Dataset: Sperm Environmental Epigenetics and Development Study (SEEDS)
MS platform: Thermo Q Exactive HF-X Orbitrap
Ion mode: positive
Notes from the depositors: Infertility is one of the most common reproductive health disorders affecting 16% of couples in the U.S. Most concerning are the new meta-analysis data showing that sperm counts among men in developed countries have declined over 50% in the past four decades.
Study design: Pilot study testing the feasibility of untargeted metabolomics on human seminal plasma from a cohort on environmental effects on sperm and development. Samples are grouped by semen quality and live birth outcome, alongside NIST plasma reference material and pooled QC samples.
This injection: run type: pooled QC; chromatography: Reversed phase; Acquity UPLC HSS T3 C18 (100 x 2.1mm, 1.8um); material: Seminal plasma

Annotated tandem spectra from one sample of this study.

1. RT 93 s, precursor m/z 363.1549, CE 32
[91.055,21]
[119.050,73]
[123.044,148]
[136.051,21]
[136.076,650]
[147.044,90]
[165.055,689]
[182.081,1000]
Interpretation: The ion is C18H23N2O6+. Class: Carboxylic acids and derivatives.
Fragment ions: 119.050 C8H7O+ | 123.044 C7H7O2+ | 136.076 C8H10NO+ | 147.044 C9H7O2+ | 165.055 C9H9O3+ | 182.081 C9H12NO3+

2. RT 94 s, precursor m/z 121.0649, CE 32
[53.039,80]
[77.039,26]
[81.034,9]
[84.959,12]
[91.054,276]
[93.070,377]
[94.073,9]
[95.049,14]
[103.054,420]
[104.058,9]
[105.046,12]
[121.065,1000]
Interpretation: The ion is C8H9O+. Possibly formed in the source.
Fragment ions: 53.039 C4H5+ loss of C4H4O | 77.039 C6H5+ loss of C2H4O | 91.054 C7H7+ loss of CH2O | 93.070 C7H9+ loss of CO | 103.054 C8H7+ loss of H2O | 121.065 C8H9O+ precursor

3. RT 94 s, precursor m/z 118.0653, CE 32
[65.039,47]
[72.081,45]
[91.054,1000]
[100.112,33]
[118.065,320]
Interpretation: The ion is C8H8N+. Class: Indoles and derivatives.
Fragment ions: 65.039 C5H5+ loss of C3H3N | 91.054 C7H7+ loss of HCN | 118.065 C8H8N+ precursor

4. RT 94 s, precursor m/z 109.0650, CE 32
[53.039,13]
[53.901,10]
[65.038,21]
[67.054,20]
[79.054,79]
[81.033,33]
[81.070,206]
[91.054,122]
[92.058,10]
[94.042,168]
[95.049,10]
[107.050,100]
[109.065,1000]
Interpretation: Likely formula C7H8O ([M+H]+, ion C7H9O+).
Chance of each structure for C7H8O [M+H]+: p-cresol, Cc1ccc(O)cc1 0.16 | O-Cresol, Cc1ccccc1O 0.10 | Cc1cccc(O)c1 0.05 | Benzyl alcohol, OCc1ccccc1 0.04 | not listed 0.65
Fragment ions: 53.039 C4H5+ loss of C3H4O | 65.038 C5H5+ loss of C2H4O | 67.054 C5H7+ loss of C2H2O | 79.054 C6H7+ loss of CH2O | 81.033 C5H5O+ loss of C2H4 | 81.070 C6H9+ loss of CO | 91.054 C7H7+ loss of H2O | 94.042 C6H6O+• | 95.049 C6H7O+ loss of CH2 | 109.065 C7H9O+ precursor

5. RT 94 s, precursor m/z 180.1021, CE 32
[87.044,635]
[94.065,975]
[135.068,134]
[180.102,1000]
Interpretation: The ion is C10H14NO2+.
Fragment ions: 87.044 C4H7O2+ loss of C6H7N | 94.065 C6H8N+ loss of C4H6O2 | 135.068 C8H9NO+• | 180.102 C10H14NO2+ precursor

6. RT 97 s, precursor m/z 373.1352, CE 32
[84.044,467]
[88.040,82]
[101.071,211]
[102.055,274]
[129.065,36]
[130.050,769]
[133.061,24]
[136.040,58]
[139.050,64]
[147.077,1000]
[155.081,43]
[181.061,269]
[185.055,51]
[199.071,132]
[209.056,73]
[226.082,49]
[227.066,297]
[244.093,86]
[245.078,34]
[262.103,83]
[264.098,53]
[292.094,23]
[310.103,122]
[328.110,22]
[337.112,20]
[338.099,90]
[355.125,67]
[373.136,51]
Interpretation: The ion is C14H21N4O8+.
Fragment ions: 84.044 C4H6NO+ | 88.040 C3H6NO2+ | 101.071 C4H9N2O+ | 102.055 C4H8NO2+ | 130.050 C5H8NO3+ | 136.040 C7H6NO2+ | 139.050 C6H7N2O2+ | 147.077 C5H11N2O3+ | 155.081 C7H11N2O2+ | 181.061 C8H9N2O3+ | 185.055 C7H9N2O4+ | 199.071 C8H11N2O4+ | 209.056 C9H9N2O4+ | 226.082 C9H12N3O4+ | 227.066 C9H11N2O5+ | 244.093 C9H14N3O5+ | 262.103 C9H16N3O6+ | 264.098 C12H14N3O4+ | 310.103 C13H16N3O6+ loss of CH5NO2 | 338.099 C14H16N3O7+ loss of H2O + NH3 | 355.125 C14H19N4O7+ loss of H2O | 373.136 C14H21N4O8+ precursor

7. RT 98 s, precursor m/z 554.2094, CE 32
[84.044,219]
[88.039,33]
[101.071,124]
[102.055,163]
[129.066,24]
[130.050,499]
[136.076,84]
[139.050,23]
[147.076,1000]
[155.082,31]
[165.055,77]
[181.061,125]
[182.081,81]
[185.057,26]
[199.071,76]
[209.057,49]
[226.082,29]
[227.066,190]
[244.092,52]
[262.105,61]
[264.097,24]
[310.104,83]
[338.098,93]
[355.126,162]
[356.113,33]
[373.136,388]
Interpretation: Likely formula C23H31N5O11 ([M+H]+, ion C23H32N5O11+). Class: Polypeptides.
Chance of each structure for C23H31N5O11 [M+H]+: NC(=O)CCC(NC(=O)C(CC(=O)O)NC(=O)C(N)CCC(=O)O)C(=O)NC(Cc1ccc(O)cc1)C(=O)O (in silico) 0.11 | NC(=O)CCC(NC(=O)CC(NC(=O)C(N)CCC(=O)O)C(=O)NC(Cc1ccc(O)cc1)C(=O)O)C(=O)O (in silico) 0.03 | not listed 0.86
Fragment ions: 84.044 C4H6NO+ | 101.071 C4H9N2O+ | 102.055 C4H8NO2+ | 130.050 C5H8NO3+ | 136.076 C8H10NO+ | 147.076 C5H11N2O3+ | 165.055 C9H9O3+ | 181.061 C8H9N2O3+ | 182.081 C9H12NO3+ | 199.071 C8H11N2O4+ | 209.057 C9H9N2O4+ | 227.066 C9H11N2O5+ | 310.104 C13H16N3O6+ | 338.098 C14H16N3O7+ | 355.126 C14H19N4O7+ | 373.136 C14H21N4O8+

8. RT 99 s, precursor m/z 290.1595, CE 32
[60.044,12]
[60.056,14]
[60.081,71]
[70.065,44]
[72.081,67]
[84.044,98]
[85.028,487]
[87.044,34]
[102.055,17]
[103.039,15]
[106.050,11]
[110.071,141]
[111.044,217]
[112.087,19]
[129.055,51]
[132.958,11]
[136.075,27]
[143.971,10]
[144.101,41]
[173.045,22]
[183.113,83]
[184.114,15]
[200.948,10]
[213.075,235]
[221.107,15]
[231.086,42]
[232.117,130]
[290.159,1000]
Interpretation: CAR 6:1;O2, C13H23NO6, [M+H]+; acylcarnitine by its class-specific fragments.
Fragment ions: 60.081 C3H10N+ | 70.065 C4H8N+ | 72.081 C4H10N+ | 84.044 C4H6NO+ | 85.028 C4H5O2+ | 87.044 C4H7O2+ | 111.044 C6H7O2+ | 129.055 C6H9O3+ | 136.075 C8H10NO+ | 144.101 C7H14NO2+ | 173.045 C7H9O5+ | 213.075 C10H13O5+ loss of C3H11NO | 231.086 C10H15O6+ loss of C3H9N | 232.117 C10H18NO5+ loss of C3H6O | 290.159 C13H24NO6+ precursor

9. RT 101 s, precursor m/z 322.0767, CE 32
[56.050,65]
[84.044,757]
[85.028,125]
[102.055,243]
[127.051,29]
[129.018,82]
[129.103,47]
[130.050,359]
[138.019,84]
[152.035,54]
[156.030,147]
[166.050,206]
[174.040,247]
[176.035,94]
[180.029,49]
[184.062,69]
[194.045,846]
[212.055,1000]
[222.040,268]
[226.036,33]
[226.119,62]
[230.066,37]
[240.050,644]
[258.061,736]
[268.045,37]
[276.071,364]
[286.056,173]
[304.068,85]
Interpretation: Likely formula C11H15NO10 ([M+H]+, ion C11H16NO10+). Class: Carboxylic acids and derivatives.
Chance of each structure for C11H15NO10 [M+H]+: O=C(O)CCC(NC(=O)CC(O)(CC(=O)O)C(=O)O)C(=O)O 0.37 | O=C(O)CCC(NC(=O)C(O)(CC(=O)O)CC(=O)O)C(=O)O 0.11 | NC(CCC(=O)O)C(=O)OC(CC(=O)O)(CC(=O)O)C(=O)O 0.06 | not listed 0.46
Fragment ions: 56.050 C3H6N+ | 84.044 C4H6NO+ | 85.028 C4H5O2+ | 102.055 C4H8NO2+ | 129.018 C5H5O4+ | 130.050 C5H8NO3+ | 138.019 C6H4NO3+ | 152.035 C7H6NO3+ | 156.030 C6H6NO4+ | 166.050 C8H8NO3+ | 174.040 C6H8NO5+ | 176.035 C9H6NO3+ | 180.029 C8H6NO4+ | 194.045 C9H8NO4+ | 212.055 C9H10NO5+ | 222.040 C10H8NO5+ | 240.050 C10H10NO6+ loss of CH6O4 | 258.061 C10H12NO7+ loss of CH2O2 + H2O | 276.071 C10H14NO8+ loss of CH2O2 | 286.056 C11H12NO8+ loss of 2 H2O

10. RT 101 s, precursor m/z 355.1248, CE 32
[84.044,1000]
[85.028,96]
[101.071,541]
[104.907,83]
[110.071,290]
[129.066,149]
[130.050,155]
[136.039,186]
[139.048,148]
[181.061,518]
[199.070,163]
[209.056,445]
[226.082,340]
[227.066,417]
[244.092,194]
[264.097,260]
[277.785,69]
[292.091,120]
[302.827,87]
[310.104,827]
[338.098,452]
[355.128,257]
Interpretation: The ion is C14H19N4O7+. Co-elutes with 7, which gives this ion as a fragment: possibly formed in the source.
Fragment ions: 84.044 C4H6NO+ | 85.028 C4H5O2+ | 101.071 C4H9N2O+ | 110.071 C5H8N3+ | 129.066 C5H9N2O2+ | 130.050 C5H8NO3+ | 136.039 C7H6NO2+ | 181.061 C8H9N2O3+ | 209.056 C9H9N2O4+ | 226.082 C9H12N3O4+ | 227.066 C9H11N2O5+ | 244.092 C9H14N3O5+ | 310.104 C13H16N3O6+ loss of CH3NO | 338.098 C14H16N3O7+ loss of NH3 | 355.128 C14H19N4O7+ precursor

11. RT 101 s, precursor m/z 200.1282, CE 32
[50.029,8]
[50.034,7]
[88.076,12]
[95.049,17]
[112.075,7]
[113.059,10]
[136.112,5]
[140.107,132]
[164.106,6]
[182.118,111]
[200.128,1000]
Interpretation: Likely formula C10H17NO3 ([M+H]+, ion C10H18NO3+).
Chance of each structure for C10H17NO3 [M+H]+: O=C(O)CC1(O)CCN2CCCC2C1 0.15 | not listed 0.85
Fragment ions: 88.076 C4H10NO+ | 95.049 C6H7O+ | 112.075 C6H10NO+ loss of C4H8O2 | 113.059 C6H9O2+ loss of C4H9NO | 140.107 C8H14NO+ loss of C2H4O2 | 164.106 C10H14NO+ loss of 2 H2O | 182.118 C10H16NO2+ loss of H2O | 200.128 C10H18NO3+ precursor

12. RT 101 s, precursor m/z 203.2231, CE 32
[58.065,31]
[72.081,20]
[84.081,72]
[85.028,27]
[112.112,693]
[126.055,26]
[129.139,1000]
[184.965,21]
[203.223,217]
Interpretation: Level 2: Spermine | C10H26N4 | [M+H]+ | NCCCNCCCCNCCCN. Compound class: Organonitrogen compounds.
Fragment ions: 58.065 C3H8N+ | 72.081 C4H10N+ | 84.081 C5H10N+ | 129.139 C7H17N2+ loss of C3H10N2 | 203.223 C10H27N4+ precursor

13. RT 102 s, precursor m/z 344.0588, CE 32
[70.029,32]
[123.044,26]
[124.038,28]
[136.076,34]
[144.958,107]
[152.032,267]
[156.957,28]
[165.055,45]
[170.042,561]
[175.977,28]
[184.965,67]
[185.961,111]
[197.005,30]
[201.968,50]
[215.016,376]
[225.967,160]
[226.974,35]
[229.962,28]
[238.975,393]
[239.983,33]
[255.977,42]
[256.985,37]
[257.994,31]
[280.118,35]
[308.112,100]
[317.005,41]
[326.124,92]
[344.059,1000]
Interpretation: Likely formula C11H15NO10 ([M+Na]+, ion C11H15NNaO10+). Class: Carboxylic acids and derivatives.
Fragment ions: 70.029 C3H4NO+ | 123.044 C7H7O2+ | 124.038 C4H7NNaO2+ | 136.076 C8H10NO+ | 152.032 C5H7NNaO3+ | 165.055 C9H9O3+ | 170.042 C5H9NNaO4+ | 197.005 C6H6NaO6+ | 215.016 C6H8NaO7+ | 344.059 C11H15NNaO10+ precursor

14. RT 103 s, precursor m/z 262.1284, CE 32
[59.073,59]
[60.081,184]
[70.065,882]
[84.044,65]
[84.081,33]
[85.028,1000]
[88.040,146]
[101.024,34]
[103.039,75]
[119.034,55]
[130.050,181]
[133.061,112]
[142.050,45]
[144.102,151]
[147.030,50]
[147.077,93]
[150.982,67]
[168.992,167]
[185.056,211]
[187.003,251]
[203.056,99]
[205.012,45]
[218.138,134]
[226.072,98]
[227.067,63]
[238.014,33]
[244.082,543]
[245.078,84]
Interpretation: Level 3: CAR 4:1;O2 | C11H19NO6 | [M+H]+.
Fragment ions: 60.081 C3H10N+ | 70.065 C4H8N+ | 84.044 C4H6NO+ | 85.028 C4H5O2+ | 88.040 C3H6NO2+ | 103.039 C4H7O3+ | 119.034 C4H7O4+ | 130.050 C5H8NO3+ | 142.050 C6H8NO3+ | 144.102 C7H14NO2+ | 203.056 C8H11O6+ loss of C3H9N | 218.138 C10H20NO4+ loss of CO2

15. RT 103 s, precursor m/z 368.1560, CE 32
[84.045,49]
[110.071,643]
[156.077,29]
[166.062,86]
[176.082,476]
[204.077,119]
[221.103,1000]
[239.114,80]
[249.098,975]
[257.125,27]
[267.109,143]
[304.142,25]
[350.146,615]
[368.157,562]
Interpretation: The ion is C15H22N5O6+. Class: Polypeptides.
Chance of each structure: CC(O)C(NC(=O)C(Cc1cnc[nH]1)NC(=O)C(N)CCC(=O)O)C(=O)O as [M+H-H2O]+ 0.18 | O=C1CCC(C(=O)NC(Cc2cnc[nH]2)C(=O)NC(CCO)C(=O)O)N1 as [M+H]+ (in silico) 0.03 | not listed 0.79
Fragment ions: 84.045 C4H6NO+ | 110.071 C5H8N3+ | 166.062 C7H8N3O2+ | 176.082 C9H10N3O+ | 204.077 C10H10N3O2+ | 221.103 C10H13N4O2+ | 239.114 C10H15N4O3+ | 249.098 C11H13N4O3+ | 267.109 C11H15N4O4+ | 350.146 C15H20N5O5+ loss of H2O | 368.157 C15H22N5O6+ precursor

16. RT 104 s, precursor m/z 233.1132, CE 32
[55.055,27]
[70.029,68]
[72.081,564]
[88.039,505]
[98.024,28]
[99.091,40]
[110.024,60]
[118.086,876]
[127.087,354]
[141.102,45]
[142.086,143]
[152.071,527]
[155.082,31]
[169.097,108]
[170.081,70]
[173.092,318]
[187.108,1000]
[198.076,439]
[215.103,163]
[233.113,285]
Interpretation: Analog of aspartylleucine (CC(C)CC(NC(=O)C(N)CC(=O)O)C(=O)O); mass difference -14.0157, -CH2. 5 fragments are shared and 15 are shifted. Likely C9H16N2O5, observed as [M+H]+. Reads as one CH2 fewer (demethylated form or lower homolog). The link is tentative.
Fragment ions: 55.055 C4H7+ | 70.029 C3H4NO+ | 72.081 C4H10N+ | 88.039 C3H6NO2+ | 98.024 C4H4NO2+ | 99.091 C5H11N2+ | 110.024 C5H4NO2+ | 118.086 C5H12NO2+ | 127.087 C6H11N2O+ | 141.102 C7H13N2O+ loss of C2H4O4 | 142.086 C7H12NO2+ loss of C2H5NO3 | 152.071 C8H10NO2+ loss of CH7NO3 | 155.082 C7H11N2O2+ loss of C2H6O3 | 169.097 C8H13N2O2+ loss of CH2O2 + H2O | 170.081 C8H12NO3+ loss of CH5NO2 | 173.092 C7H13N2O3+ loss of C2H4O2 | 187.108 C8H15N2O3+ loss of CH2O2 | 198.076 C9H12NO4+ loss of H2O + NH3 | 215.103 C9H15N2O4+ loss of H2O | 233.113 C9H17N2O5+ precursor

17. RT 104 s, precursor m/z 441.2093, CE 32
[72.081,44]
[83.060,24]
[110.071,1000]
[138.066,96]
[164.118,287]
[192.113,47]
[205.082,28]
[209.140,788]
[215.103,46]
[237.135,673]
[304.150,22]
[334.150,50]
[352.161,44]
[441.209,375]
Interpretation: Likely formula C18H28N6O7 ([M+H]+, ion C18H29N6O7+). Class: Polypeptides.
Chance of each structure for C18H28N6O7 [M+H]+: CC(NC(=O)C(CC(=O)O)NC(=O)C(NC(=O)C(N)Cc1cnc[nH]1)C(C)C)C(=O)O (in silico) 0.21 | not listed 0.79
Fragment ions: 72.081 C4H10N+ | 110.071 C5H8N3+ | 138.066 C6H8N3O+ | 164.118 C9H14N3+ | 192.113 C10H14N3O+ | 209.140 C10H17N4O+ | 215.103 C9H15N2O4+ | 237.135 C11H17N4O2+ | 334.150 C15H20N5O4+ | 352.161 C15H22N5O5+ loss of C3H7NO2 | 441.209 C18H29N6O7+ precursor

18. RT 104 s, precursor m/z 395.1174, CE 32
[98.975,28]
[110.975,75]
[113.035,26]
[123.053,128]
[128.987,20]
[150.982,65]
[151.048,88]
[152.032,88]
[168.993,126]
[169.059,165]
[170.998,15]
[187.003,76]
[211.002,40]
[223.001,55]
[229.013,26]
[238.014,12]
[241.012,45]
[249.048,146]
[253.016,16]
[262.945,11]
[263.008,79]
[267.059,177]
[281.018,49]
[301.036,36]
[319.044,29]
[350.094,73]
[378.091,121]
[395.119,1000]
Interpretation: Likely formula C14H20N4O8 ([M+Na]+, ion C14H20N4NaO8+).
Chance of each structure for C14H20N4O8 [M+Na]+: NC(=O)CCC(NC(=O)C(CC(=O)O)NC(=O)C1CCC(=O)N1)C(=O)O (in silico) 0.13 | not listed 0.87
Fragment ions: 113.035 C4H5N2O2+ | 123.053 C4H8N2NaO+ | 151.048 C5H8N2NaO2+ | 152.032 C5H7NNaO3+ | 169.059 C5H10N2NaO3+ | 249.048 C9H10N2NaO5+ | 267.059 C9H12N2NaO6+ | 378.091 C14H17N3NaO8+ loss of NH3 | 395.119 C14H20N4NaO8+ precursor

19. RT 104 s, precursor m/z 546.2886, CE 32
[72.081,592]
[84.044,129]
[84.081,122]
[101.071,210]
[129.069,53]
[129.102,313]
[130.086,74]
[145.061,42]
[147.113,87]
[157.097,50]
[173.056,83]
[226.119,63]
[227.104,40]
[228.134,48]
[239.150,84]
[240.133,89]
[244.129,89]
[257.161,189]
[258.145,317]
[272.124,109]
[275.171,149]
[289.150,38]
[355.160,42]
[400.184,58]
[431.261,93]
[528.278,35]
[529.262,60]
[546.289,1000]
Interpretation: Likely formula C22H39N7O9 ([M+H]+, ion C22H40N7O9+). Class: Polypeptides.
Chance of each structure for C22H39N7O9 [M+H]+: CC(C)C(NC(=O)CNC(=O)C(N)CC(=O)O)C(=O)NC(CCC(N)=O)C(=O)NC(CCCCN)C(=O)O (in silico) 0.21 | not listed 0.79
Fragment ions: 72.081 C4H10N+ | 84.044 C4H6NO+ | 84.081 C5H10N+ | 101.071 C4H9N2O+ | 129.102 C6H13N2O+ | 130.086 C6H12NO2+ | 145.061 C5H9N2O3+ | 147.113 C6H15N2O2+ | 157.097 C7H13N2O2+ | 173.056 C6H9N2O4+ | 226.119 C10H16N3O3+ | 227.104 C11H11N6+ | 228.134 C10H18N3O3+ | 240.133 C9H16N6O2+• | 244.129 C10H18N3O4+ | 257.161 C11H21N4O3+ | 258.145 C11H20N3O4+ | 272.124 C11H18N3O5+ | 275.171 C11H23N4O4+ | 289.150 C11H21N4O5+ | 400.184 C16H26N5O7+ | 431.261 C18H35N6O6+ | 528.278 C22H38N7O8+ loss of H2O | 529.262 C22H37N6O9+ loss of NH3 | 546.289 C22H40N7O9+ precursor

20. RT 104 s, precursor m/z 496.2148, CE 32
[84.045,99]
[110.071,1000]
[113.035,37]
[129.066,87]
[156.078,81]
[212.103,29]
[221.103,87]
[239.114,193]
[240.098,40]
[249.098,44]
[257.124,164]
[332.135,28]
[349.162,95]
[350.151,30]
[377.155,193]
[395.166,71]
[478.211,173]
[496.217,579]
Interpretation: Likely formula C20H29N7O8 ([M+H]+, ion C20H30N7O8+). Class: Polypeptides.
Chance of each structure for C20H29N7O8 [M+H]+: CC(O)C(NC(=O)C(Cc1cnc[nH]1)NC(=O)C(CCC(N)=O)NC(=O)C1CCC(=O)N1)C(=O)O (in silico) 0.11 | not listed 0.89
Fragment ions: 84.045 C4H6NO+ | 110.071 C5H8N3+ | 129.066 C5H9N2O2+ | 156.078 C6H10N3O2+ | 240.098 C10H14N3O4+ | 349.162 C15H21N6O4+ | 377.155 C13H23N5O8+• | 496.217 C20H30N7O8+ precursor

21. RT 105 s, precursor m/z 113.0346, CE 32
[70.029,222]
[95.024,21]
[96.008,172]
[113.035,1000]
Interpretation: The ion is C4H5N2O2+. Class: Diazines. Possibly formed in the source.
Fragment ions: 70.029 C3H4NO+ loss of HNCO | 95.024 C4H3N2O+ loss of H2O | 96.008 C4H2NO2+ loss of NH3 | 113.035 C4H5N2O2+ precursor

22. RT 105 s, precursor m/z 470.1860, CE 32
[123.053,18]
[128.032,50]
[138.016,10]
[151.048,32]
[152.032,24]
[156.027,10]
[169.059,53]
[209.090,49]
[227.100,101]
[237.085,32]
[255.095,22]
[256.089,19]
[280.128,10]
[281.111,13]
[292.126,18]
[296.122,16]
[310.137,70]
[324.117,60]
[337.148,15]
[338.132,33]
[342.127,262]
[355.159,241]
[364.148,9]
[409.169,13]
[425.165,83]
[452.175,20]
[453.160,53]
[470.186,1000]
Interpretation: Likely formula C17H29N5O9 ([M+Na]+, ion C17H29N5NaO9+).
Chance of each structure for C17H29N5O9 [M+Na]+: CC(C)C(NC(=O)C(N)CC(=O)O)C(=O)NC(CO)C(=O)NC(CCC(N)=O)C(=O)O (in silico) 0.14 | not listed 0.86
Fragment ions: 123.053 C4H8N2NaO+ | 128.032 C3H7NNaO3+ | 151.048 C5H8N2NaO2+ | 152.032 C5H7NNaO3+ | 169.059 C5H10N2NaO3+ | 209.090 C8H14N2NaO3+ | 227.100 C8H16N2NaO4+ | 237.085 C9H14N2NaO4+ | 255.095 C9H16N2NaO5+ | 256.089 C5H14N5O7+ | 281.111 C11H18N2NaO5+ | 296.122 C11H19N3NaO5+ | 324.117 C12H19N3NaO6+ | 342.127 C12H21N3NaO7+ | 355.159 C13H24N4NaO6+ | 409.169 C16H26N4NaO7+ loss of CH3NO2 | 425.165 C16H26N4NaO8+ loss of CH3NO | 452.175 C17H27N5NaO8+ loss of H2O | 453.160 C17H26N4NaO9+ loss of NH3 | 470.186 C17H29N5NaO9+ precursor
